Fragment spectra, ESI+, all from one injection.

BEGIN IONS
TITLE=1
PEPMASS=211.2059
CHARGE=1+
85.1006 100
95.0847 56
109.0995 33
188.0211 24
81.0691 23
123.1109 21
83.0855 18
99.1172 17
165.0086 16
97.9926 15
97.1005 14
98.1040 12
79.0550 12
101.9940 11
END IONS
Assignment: Composition C14H27O+; not identified further. Confidence 0.98. Eluted at 414 s.
Annotated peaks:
99.1172 C7H15+
97.1005 C7H13+
95.0847 C7H11+
85.1006 C6H13+
83.0855 C6H11+
81.0691 C6H9+
79.0550 C6H7+
Structure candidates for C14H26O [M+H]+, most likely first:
14% 7E-Tetradecen-2-one, CCCCCCC=CCCCCC(C)=O
86% something else

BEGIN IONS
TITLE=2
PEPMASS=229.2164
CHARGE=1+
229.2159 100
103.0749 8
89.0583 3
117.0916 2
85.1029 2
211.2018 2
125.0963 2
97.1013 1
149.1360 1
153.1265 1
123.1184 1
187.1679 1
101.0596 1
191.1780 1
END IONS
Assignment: Likely formula C14H28O2 ([M+H]+, ion C14H29O2+). Class: Fatty Acyls. Confidence 0.98. Eluted at 415 s.
Annotated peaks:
229.2159 C14H29O2+ (precursor)
187.1679 C11H23O2+ (C3H6 lost)
125.0963 C8H13O+
117.0916 C6H13O2+
103.0749 C5H11O2+
101.0596 C5H9O2+
97.1013 C7H13+
Structure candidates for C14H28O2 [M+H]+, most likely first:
32% Ethyl dodecanoate, CCCCCCCCCCCC(=O)OCC
23% Methyl tridecanoate, CCCCCCCCCCCCC(=O)OC
8% Dodecyl acetate, CCCCCCCCCCCCOC(C)=O
37% something else

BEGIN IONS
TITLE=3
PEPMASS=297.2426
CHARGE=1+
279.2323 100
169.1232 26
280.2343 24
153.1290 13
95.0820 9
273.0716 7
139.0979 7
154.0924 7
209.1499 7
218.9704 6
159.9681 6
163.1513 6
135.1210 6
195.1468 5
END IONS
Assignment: Composition C18H33O3+; not identified further. Confidence 1.00. Eluted at 377 s.
Annotated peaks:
279.2323 C18H31O2+ (H2O lost)
169.1232 C10H17O2+

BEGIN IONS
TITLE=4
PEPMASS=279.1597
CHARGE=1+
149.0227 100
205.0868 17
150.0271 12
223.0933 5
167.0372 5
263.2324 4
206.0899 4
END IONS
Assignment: Likely formula C16H22O4 ([M+H]+, ion C16H23O4+). Confidence 0.98. Eluted at 370 s.
Annotated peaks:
205.0868 C12H13O3+ (C4H10O lost)
149.0227 C8H5O3+
Structure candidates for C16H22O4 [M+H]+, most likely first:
9% Dibutyl phthalate, CCCCOC(=O)c1ccccc1C(=O)OCCCC
3% Diisobutyl phthalate, CC(C)COC(=O)c1ccccc1C(=O)OCC(C)C
88% something else

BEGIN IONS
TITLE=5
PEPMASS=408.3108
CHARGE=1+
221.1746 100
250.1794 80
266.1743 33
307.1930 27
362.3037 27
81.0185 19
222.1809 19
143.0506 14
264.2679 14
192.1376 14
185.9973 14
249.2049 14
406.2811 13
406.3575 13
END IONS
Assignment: Composition C24H42NO4+; not identified further. Confidence 0.96. Eluted at 454 s.
Annotated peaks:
362.3037 C23H40NO2+ (CH2O2 lost)
266.1743 C15H24NO3+
264.2679 C18H34N+
250.1794 C15H24NO2+
249.2049 C13H29O4+
221.1746 C11H25O4+
192.1376 C12H18NO+
81.0185 CH5O4+

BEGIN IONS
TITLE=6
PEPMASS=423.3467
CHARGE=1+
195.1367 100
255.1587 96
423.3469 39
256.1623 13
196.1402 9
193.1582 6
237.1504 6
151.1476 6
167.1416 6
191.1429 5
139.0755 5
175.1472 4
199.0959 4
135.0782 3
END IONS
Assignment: Best ion formula, uncertain: C26H47O4+. Confidence 0.85. Eluted at 501 s.
Annotated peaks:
423.3469 C26H47O4+ (precursor)
255.1587 C14H23O4+
195.1367 C12H19O2+
193.1582 C13H21O+
191.1429 C13H19O+
175.1472 C13H19+
151.1476 C11H19+
139.0755 C8H11O2+

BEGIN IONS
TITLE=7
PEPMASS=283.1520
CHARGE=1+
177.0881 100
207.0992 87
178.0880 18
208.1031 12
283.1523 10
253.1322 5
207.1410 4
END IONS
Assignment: Composition C11H19N6O3+; not identified further. Possibly formed in the source. Confidence 0.90. Eluted at 235 s.
Annotated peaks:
283.1523 C11H19N6O3+ (precursor)
207.0992 C8H11N6O+ (C3H8O2 lost)
177.0881 C7H9N6+

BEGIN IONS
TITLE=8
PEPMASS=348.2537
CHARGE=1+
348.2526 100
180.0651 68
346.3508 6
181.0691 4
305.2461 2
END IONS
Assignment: Composition C21H34NO3+; not identified further. Confidence 0.94. Eluted at 460 s.
Annotated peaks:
348.2526 C21H34NO3+ (precursor)
180.0651 C9H10NO3+

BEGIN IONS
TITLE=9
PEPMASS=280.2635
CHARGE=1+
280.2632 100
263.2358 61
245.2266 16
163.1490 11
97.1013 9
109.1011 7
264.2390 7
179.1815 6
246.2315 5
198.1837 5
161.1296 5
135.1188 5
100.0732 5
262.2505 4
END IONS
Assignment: Composition C18H34NO+; not identified further. Confidence 0.99. Eluted at 410 s.
Annotated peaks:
280.2632 C18H34NO+ (precursor)
263.2358 C18H31O+ (NH3 lost)
245.2266 C18H29+ (H2O + NH3 lost)
198.1837 C12H24NO+ (C6H10 lost)
163.1490 C12H19+
109.1011 C8H13+
97.1013 C7H13+

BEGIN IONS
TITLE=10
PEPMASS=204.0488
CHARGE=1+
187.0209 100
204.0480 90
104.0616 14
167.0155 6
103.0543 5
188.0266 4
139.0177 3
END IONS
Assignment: Composition C8H11FNO2S+; not identified further. Confidence 0.99. Eluted at 118 s.
Annotated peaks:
204.0480 C8H11FNO2S+ (precursor)
187.0209 C8H8FO2S+ (NH3 lost)
104.0616 C8H8+•

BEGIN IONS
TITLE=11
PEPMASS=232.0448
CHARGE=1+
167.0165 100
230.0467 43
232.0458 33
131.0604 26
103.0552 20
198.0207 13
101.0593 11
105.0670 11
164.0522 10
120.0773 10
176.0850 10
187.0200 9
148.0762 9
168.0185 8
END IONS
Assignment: Likely formula C9H10FNO3S ([M+H]+, ion C9H11FNO3S+). Class: Benzene and substituted derivatives. Confidence 0.96. Eluted at 206 s.
Annotated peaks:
232.0458 C9H11FNO3S+ (precursor)
198.0207 C8H8NO3S+ (CH3F lost)
101.0593 C5H9O2+
Structure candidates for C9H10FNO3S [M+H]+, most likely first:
44% 4-(2-formamidoethyl)benzenesulfonyl fluoride, O=CNCCc1ccc(S(=O)(=O)F)cc1
56% something else

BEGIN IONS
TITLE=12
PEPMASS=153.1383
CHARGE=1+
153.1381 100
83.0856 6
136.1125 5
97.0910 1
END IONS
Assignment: Composition C9H17N2+; not identified further. Confidence 0.99. Eluted at 555 s.
Annotated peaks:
153.1381 C9H17N2+ (precursor)
136.1125 C9H14N+ (NH3 lost)
83.0856 C6H11+ (C3H6N2 lost)

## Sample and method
Sample origin: Homo sapiens
Mass spectrometer: maXis
Sample: dentition stage: Primary; extract: methanol-water (4:1); method: C18 reverse phase, ESI positive, maXis; clinical group: severe dental caries; material: saliva
Project: Children Saliva
